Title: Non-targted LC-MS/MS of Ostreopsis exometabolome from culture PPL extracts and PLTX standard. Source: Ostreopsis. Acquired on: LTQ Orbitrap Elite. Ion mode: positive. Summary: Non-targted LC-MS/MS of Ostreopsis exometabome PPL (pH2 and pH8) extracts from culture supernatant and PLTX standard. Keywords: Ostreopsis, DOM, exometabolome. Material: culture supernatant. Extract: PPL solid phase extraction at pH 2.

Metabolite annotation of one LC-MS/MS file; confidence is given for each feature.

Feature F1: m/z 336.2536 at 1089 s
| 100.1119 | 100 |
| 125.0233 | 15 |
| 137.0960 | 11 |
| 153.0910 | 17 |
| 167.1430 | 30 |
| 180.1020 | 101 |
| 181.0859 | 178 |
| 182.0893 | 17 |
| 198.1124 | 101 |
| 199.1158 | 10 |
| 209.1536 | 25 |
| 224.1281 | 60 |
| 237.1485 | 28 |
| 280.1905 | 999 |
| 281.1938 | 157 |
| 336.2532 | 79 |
C20H34NO3+; most likely C20H33NO3 as [M+H]+. No structure assigned.

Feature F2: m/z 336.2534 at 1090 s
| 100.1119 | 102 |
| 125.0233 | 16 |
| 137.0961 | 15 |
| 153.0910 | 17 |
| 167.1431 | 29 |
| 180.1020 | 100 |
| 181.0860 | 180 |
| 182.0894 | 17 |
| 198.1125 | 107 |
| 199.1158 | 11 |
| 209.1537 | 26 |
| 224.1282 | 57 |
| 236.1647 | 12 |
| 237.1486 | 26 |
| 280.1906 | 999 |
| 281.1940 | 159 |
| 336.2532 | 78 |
C20H34NO3+; most likely C20H33NO3 as [M+H]+. No structure assigned.

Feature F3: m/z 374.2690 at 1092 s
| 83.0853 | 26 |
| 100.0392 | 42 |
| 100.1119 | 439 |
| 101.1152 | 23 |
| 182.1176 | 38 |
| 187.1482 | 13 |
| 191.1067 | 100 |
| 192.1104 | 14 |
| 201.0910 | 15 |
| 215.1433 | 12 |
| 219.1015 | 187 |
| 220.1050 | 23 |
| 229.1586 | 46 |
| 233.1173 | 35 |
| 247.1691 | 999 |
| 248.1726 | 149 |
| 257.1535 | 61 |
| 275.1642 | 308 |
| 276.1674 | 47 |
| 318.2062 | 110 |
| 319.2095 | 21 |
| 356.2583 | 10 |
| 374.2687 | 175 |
C23H36NO3+; most likely C23H35NO3 as [M+H]+. No structure assigned.

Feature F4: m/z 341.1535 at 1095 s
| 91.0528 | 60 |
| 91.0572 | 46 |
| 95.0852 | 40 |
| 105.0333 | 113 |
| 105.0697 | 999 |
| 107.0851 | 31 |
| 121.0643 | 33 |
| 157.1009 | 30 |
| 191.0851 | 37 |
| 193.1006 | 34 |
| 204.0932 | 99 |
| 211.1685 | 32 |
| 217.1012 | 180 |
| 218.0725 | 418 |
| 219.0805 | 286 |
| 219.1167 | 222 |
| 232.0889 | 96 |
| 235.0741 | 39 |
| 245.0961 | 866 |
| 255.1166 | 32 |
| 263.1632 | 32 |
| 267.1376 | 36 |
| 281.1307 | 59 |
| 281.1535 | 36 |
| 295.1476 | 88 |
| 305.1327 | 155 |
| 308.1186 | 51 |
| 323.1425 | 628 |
The ion is C24H21O2+.

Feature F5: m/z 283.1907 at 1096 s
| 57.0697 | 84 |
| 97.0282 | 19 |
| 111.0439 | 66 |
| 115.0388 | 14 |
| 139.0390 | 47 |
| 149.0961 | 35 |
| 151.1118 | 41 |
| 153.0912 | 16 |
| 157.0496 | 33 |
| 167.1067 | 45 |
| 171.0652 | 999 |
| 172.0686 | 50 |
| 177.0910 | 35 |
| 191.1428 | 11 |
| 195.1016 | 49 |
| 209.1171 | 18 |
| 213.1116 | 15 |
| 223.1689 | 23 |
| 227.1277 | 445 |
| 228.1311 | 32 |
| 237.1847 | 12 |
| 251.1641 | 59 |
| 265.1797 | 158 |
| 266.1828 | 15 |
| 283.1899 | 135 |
C16H27O4+; most likely C16H26O4 as [M+H]+. No structure assigned.

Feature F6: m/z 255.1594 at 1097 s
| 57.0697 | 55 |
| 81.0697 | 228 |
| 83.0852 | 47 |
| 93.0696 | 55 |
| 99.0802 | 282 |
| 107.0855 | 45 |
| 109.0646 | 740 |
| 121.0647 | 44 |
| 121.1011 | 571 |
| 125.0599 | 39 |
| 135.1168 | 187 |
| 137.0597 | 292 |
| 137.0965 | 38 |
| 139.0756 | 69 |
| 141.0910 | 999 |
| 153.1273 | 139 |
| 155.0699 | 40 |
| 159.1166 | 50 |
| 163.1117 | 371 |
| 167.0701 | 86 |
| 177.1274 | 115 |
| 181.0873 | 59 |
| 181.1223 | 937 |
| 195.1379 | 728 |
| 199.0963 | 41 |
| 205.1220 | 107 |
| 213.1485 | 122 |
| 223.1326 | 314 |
Peaks explained: 181.1223 C11H17O2+, 141.0910 C8H13O2+, 109.0646 C7H9O+. The ion is C14H23O4+.

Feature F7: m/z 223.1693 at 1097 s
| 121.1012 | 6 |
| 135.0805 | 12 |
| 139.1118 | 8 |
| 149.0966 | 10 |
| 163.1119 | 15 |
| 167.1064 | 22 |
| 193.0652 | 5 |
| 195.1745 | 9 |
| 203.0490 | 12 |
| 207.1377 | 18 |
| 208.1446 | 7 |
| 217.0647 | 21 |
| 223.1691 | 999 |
C14H23O2+; most likely C14H22O2 as [M+H]+. No structure assigned.
Possible structures for C14H22O2 [M+H]+ (probability): 2,5-Di-tert-butylhydroquinone, CC(C)(C)c1cc(O)c(C(C)(C)C)cc1O: 0.19 | 2,6-Di-tert-butylhydroquinone, CC(C)(C)c1cc(O)cc(C(C)(C)C)c1O: 0.05 | 2,3-ditert-butyl-5-methylpyran-4-one, Cc1coc(C(C)(C)C)c(C(C)(C)C)c1=O: 0.05 | not listed: 0.71

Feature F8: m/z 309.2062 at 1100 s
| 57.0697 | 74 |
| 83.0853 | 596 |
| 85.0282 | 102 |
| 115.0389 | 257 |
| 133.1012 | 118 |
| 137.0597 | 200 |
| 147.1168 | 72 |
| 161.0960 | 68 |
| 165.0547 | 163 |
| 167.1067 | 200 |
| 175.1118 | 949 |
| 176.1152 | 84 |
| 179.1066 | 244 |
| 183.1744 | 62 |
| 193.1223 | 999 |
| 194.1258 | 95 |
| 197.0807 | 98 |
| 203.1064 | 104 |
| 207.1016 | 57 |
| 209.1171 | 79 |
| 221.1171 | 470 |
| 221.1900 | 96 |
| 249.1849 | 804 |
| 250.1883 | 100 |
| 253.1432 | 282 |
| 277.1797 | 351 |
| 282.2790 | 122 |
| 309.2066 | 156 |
The ion is C18H29O4+.

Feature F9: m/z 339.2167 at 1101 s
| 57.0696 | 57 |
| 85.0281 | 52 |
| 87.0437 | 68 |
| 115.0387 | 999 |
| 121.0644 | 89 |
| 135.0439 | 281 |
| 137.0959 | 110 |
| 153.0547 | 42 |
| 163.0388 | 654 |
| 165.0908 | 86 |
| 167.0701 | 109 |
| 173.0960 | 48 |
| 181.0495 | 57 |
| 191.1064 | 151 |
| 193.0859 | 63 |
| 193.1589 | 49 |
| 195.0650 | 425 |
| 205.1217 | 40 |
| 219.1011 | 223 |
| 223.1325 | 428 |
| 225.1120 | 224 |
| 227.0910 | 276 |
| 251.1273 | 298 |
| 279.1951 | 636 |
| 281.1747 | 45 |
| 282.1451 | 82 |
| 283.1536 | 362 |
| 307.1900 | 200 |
C19H31O5+; most likely C19H30O5 as [M+H]+. No structure assigned.

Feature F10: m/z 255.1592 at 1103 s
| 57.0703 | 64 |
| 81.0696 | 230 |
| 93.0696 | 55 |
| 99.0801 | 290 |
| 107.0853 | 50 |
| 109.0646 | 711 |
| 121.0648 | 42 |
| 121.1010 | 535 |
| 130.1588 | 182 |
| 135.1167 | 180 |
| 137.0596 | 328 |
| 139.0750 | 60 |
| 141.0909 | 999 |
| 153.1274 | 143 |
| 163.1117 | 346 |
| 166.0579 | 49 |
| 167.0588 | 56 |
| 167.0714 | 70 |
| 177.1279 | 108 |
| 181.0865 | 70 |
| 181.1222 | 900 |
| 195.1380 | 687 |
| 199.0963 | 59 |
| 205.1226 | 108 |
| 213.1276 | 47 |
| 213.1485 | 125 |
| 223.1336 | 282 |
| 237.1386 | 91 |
Fragment formulas: 195.1380 C12H19O2+, 181.1222 C11H17O2+, 163.1117 C11H15O+, 141.0909 C8H13O2+, 121.1010 C9H13+, 109.0646 C7H9O+. The ion is C14H23O4+.

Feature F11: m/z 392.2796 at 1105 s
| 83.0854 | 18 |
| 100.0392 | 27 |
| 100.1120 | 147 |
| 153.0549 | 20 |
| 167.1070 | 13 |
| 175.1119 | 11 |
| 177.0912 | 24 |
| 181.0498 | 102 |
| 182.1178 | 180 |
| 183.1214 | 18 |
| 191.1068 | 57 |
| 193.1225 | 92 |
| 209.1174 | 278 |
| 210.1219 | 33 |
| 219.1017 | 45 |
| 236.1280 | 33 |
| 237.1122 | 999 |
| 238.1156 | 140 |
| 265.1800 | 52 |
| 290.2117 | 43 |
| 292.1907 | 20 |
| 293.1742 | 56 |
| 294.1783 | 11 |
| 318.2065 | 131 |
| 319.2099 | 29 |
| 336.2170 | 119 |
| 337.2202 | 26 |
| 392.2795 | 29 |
The ion is C23H38NO4+.

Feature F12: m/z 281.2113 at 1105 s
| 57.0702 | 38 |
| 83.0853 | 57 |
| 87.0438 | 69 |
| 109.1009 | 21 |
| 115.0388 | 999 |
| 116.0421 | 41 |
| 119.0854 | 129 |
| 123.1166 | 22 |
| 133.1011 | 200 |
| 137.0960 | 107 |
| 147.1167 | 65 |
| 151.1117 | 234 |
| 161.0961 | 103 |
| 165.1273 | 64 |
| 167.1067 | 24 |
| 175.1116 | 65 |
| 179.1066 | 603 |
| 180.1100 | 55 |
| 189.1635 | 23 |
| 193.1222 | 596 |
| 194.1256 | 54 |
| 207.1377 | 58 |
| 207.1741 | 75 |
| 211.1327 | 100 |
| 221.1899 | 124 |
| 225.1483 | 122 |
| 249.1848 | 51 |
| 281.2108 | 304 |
Fragments: 193.1222 C12H17O2+, 179.1066 C11H15O2+, 151.1117 C10H15O+, 133.1011 C10H13+, 119.0854 C9H11+, 115.0388 C5H7O3+. The ion is C17H29O3+.

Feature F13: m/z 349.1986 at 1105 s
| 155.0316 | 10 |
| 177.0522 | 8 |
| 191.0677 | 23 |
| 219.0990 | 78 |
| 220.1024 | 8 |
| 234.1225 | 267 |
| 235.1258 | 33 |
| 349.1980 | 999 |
The ion is C18H30NaO5+. Another ion of the same compound would help confirm this.

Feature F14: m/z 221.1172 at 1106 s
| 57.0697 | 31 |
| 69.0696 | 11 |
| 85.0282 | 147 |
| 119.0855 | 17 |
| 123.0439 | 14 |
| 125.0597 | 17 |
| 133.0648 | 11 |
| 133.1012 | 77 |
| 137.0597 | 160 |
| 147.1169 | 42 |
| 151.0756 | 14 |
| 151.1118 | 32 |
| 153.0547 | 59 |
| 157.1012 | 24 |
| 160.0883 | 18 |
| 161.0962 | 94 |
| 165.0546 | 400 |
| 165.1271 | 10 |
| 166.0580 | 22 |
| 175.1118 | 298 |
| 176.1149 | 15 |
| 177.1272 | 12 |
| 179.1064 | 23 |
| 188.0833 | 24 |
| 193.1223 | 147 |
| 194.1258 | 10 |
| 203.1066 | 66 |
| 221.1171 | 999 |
The ion is C13H17O3+.

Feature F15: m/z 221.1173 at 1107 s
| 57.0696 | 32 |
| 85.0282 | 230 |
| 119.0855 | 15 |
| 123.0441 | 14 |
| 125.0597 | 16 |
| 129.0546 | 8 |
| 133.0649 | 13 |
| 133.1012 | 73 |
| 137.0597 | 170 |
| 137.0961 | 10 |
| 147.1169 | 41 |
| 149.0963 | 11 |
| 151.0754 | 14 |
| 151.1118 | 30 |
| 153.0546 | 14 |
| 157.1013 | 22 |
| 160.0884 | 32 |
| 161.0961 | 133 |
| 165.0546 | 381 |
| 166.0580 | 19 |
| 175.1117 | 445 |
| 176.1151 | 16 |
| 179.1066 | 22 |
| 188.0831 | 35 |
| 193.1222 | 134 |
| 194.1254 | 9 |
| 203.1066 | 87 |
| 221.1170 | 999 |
Assigned ions: 193.1222 C12H17O2+, 175.1117 C12H15O+, 165.0546 C9H9O3+, 161.0961 C11H13O+, 137.0597 C8H9O2+, 85.0282 C4H5O2+. The ion is C13H17O3+.

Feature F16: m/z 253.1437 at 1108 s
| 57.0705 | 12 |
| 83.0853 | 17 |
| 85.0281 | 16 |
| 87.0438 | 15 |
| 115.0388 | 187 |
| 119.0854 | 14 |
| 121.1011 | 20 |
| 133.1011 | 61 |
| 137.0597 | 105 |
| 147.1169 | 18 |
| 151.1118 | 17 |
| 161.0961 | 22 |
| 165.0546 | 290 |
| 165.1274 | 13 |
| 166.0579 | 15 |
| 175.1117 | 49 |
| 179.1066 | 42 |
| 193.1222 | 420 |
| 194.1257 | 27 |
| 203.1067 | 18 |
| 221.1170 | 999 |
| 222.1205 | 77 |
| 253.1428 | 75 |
C14H21O4+; most likely C14H20O4 as [M+H]+. No structure assigned.
Possible structures for C14H20O4 [M+H]+ (probability): COC(=O)CCC(=O)C1=C(C)C(=O)CCC1(C)C (in silico): 0.09 | COC(=O)C1(C)CC2C(=O)CC1(C)C(=O)C2(C)C: 0.07 | not listed: 0.84

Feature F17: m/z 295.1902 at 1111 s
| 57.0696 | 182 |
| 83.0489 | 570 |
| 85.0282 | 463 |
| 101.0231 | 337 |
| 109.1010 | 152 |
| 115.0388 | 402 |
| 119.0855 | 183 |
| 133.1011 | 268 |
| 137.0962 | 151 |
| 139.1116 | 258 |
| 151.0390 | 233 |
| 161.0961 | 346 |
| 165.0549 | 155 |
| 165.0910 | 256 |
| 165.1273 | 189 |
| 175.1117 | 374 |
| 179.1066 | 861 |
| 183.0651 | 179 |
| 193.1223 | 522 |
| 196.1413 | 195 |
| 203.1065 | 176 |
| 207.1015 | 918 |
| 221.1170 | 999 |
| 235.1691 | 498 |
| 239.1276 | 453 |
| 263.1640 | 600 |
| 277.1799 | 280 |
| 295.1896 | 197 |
C17H27O4+; most likely C17H26O4 as [M+H]+. No structure assigned.

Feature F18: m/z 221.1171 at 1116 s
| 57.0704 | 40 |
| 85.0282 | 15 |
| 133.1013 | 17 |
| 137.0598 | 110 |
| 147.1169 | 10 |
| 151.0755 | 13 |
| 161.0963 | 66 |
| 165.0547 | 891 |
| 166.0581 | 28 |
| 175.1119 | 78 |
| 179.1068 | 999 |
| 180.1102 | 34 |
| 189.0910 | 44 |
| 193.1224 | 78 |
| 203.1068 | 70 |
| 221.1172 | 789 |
The ion is C13H17O3+.

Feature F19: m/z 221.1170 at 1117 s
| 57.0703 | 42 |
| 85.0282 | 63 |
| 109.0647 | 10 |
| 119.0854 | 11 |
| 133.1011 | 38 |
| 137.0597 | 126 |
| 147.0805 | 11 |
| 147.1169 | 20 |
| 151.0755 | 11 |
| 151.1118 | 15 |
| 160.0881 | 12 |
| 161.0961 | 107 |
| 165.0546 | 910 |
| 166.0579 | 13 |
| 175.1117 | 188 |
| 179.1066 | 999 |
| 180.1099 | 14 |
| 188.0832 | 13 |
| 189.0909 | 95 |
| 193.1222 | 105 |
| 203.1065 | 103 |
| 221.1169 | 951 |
The ion is C13H17O3+.

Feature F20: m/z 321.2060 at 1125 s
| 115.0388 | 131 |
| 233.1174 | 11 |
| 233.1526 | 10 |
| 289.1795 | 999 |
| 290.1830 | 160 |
Main product ions: 289.1795 C18H25O3+, 115.0388 C5H7O3+. C19H29O4+; most likely C19H28O4 as [M+H]+. No structure assigned.
Possible structures for C19H28O4 [M+H]+ (probability): methyl 4-(3,5-ditert-butyl-4-hydroxyphenyl)-4-oxobutanoate, COC(=O)CCC(=O)c1cc(C(C)(C)C)c(O)c(C(C)(C)C)c1: 0.48 | COC(=O)CCC(=O)c1ccc(OCC(C)C)c(C(C)(C)C)c1: 0.03 | not listed: 0.49
